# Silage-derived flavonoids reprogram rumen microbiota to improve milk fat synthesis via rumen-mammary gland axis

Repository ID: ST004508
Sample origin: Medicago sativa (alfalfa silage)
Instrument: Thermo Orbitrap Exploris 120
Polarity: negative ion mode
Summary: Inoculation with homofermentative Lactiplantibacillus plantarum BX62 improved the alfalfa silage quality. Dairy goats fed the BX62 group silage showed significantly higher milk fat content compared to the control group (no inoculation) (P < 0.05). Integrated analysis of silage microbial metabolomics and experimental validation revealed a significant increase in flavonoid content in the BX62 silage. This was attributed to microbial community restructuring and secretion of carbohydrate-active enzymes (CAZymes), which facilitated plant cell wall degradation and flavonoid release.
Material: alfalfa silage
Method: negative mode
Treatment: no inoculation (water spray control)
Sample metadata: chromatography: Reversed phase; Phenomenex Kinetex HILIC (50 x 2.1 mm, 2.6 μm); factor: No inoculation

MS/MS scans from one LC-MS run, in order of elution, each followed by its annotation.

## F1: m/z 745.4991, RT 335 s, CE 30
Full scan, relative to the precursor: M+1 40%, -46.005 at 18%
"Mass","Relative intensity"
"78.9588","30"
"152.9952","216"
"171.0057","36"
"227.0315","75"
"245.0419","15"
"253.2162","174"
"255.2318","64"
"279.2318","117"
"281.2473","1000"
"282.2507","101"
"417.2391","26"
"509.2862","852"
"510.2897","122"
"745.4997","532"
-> PG 34:2, C40H75O10P, [M-H]-; phosphatidylglycerol (or its isomer BMP) by its class-specific fragments.
Assigned peaks: m/z 745.4997 C40H74O10P- (precursor) | m/z 509.2862 C24H46O9P- | m/z 281.2473 C18H33O2- | m/z 279.2318 C18H31O2- | m/z 255.2318 C16H31O2- | m/z 253.2162 C16H29O2- | m/z 227.0315 C6H12O7P- | m/z 152.9952 C3H6O5P-

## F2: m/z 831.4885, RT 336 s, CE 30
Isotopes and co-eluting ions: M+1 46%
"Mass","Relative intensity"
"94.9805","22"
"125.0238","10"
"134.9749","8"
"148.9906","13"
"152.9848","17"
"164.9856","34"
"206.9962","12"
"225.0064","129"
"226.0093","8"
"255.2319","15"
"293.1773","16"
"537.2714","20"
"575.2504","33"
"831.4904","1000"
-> Not annotated.

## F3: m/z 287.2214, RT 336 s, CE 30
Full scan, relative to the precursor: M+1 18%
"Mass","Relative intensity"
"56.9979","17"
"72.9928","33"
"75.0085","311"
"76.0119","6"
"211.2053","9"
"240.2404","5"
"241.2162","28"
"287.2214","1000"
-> Ion formula C16H31O4-; adduct and structure open. May be an in-source fragment. (p = 1.00).
Assigned peaks: m/z 287.2214 C16H31O4- (precursor) | m/z 241.2162 C15H29O2- (loss of CH2O2) | m/z 75.0085 C2H3O3- | m/z 72.9928 C2HO3- | m/z 56.9979 C2HO2-

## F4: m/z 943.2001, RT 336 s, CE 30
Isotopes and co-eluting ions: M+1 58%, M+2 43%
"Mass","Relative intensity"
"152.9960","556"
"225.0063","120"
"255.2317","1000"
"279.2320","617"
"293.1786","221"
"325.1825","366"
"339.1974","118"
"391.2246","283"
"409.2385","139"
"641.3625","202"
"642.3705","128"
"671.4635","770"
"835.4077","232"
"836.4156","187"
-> No confident match or formula.

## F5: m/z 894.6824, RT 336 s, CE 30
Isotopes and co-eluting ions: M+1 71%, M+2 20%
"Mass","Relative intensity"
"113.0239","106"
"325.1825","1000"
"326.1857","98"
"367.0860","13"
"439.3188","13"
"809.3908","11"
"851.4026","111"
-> No annotation.

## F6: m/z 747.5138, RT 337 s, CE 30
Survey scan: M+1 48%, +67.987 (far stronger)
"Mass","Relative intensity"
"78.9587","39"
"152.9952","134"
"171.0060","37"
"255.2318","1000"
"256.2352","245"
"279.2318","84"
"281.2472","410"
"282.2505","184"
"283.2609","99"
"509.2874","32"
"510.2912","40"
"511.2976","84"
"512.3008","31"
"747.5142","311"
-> PG 16:0_18:1, C40H77O10P, [M-H]-; phosphatidylglycerol (or its isomer BMP) by its class-specific fragments.
Assigned peaks: m/z 747.5142 C40H76O10P- (precursor) | m/z 281.2472 C18H33O2- | m/z 279.2318 C18H31O2- | m/z 255.2318 C16H31O2- | m/z 152.9952 C3H6O5P-

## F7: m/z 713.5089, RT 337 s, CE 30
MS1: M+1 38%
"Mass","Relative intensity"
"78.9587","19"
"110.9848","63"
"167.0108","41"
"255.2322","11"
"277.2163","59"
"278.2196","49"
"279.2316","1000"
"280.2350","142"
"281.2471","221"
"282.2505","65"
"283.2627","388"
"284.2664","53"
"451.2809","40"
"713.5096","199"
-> C40H75O8P, seen as [M-H]-: *OCC(COP(=O)(O)OC)O* with * = 2 chains, 36:2 in total.
Assigned peaks: m/z 713.5096 C40H74O8P- (precursor) | m/z 283.2627 C18H35O2- | m/z 281.2471 C18H33O2- | m/z 279.2316 C18H31O2- | m/z 167.0108 C4H8O5P- | m/z 110.9848 CH4O4P-

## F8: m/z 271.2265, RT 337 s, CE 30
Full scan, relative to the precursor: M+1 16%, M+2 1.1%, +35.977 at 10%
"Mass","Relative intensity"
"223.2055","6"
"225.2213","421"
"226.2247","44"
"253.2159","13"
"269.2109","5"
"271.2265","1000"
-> Ion formula C16H31O3-; adduct and structure open. (p = 1.00).
Assigned peaks: m/z 271.2265 C16H31O3- (precursor) | m/z 225.2213 C15H29O- (loss of CH2O2)
